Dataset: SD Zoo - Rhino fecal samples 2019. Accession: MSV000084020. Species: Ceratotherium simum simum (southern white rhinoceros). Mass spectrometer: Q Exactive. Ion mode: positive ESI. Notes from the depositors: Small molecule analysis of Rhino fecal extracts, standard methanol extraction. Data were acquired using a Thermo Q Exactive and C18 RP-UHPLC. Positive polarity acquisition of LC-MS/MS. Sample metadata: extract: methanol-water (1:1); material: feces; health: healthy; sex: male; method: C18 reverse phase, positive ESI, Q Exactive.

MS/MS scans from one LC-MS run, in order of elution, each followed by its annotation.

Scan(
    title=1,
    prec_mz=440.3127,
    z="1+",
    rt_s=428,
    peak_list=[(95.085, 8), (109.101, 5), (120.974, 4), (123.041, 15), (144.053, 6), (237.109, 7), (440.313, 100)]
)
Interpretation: No annotation.

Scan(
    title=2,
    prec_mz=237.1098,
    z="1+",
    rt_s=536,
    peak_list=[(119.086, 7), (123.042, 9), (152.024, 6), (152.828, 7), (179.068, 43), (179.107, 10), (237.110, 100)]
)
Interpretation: The ion is C11H18NaO4+.
Peaks:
  119.086: C9H11+
  123.042: C5H8NaO2+
  179.068: C8H12NaO3+
  179.107: C11H15O2+
  237.110: C11H18NaO4+ (precursor)

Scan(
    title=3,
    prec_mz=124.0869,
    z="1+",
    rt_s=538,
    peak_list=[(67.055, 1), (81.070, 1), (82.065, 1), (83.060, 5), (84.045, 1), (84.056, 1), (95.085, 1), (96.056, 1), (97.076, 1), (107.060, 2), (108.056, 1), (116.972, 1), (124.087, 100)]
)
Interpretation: The ion is C6H10N3+.
Peaks:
  67.055: C5H7+
  82.065: C5H8N+
  83.060: C4H7N2+
  84.056: C3H6N3+
  96.056: C4H6N3+
  97.076: C5H9N2+
  107.060: C6H7N2+
  108.056: C5H6N3+
  124.087: C6H10N3+ (precursor)

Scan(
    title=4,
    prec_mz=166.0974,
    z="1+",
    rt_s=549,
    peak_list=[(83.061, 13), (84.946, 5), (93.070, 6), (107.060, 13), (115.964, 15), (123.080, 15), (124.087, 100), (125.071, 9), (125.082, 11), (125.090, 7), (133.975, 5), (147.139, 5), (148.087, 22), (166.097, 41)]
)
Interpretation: C8H12N3O+; most likely C8H11N3O as [M+H]+. No structure assigned.
Peaks:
  83.061: C4H7N2+
  93.070: C7H9+
  107.060: C6H7N2+
  124.087: C6H10N3+
  125.071: C6H9N2O+
  148.087: C8H10N3+
  166.097: C8H12N3O+ (precursor)

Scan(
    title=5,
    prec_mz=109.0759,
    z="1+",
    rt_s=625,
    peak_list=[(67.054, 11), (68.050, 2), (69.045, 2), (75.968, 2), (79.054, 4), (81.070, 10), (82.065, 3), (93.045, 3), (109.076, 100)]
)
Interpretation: C6H9N2+; most likely C6H8N2 as [M+H]+. No structure assigned.
Peaks:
  67.054: C5H7+
  68.050: C4H6N+
  69.045: C3H5N2+
  82.065: C5H8N+
  93.045: C5H5N2+
  109.076: C6H9N2+ (precursor)
Chance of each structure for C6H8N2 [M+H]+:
  2,6-dimethylpyrazine, Cc1cncc(C)n1 0.14
  2,5-dimethylpyrazine, Cc1cnc(C)cn1 0.05
  none of these 0.81

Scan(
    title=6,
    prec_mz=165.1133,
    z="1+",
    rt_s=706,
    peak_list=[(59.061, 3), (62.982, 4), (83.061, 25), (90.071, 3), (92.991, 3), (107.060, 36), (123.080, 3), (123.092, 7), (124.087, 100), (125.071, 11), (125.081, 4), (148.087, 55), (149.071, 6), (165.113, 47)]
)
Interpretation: The ion is C8H13N4+.
Peaks:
  83.061: C4H7N2+
  107.060: C6H7N2+
  123.092: C7H11N2+
  124.087: C6H10N3+
  125.081: C5H9N4+
  148.087: C8H10N3+
  165.113: C8H13N4+ (precursor)

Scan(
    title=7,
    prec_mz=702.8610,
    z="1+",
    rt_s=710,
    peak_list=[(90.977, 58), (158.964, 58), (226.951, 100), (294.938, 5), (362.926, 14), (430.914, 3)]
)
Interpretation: Unassigned.

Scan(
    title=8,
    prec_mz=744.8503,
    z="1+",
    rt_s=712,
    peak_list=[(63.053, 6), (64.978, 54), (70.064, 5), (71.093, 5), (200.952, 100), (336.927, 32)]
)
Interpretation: Unknown.
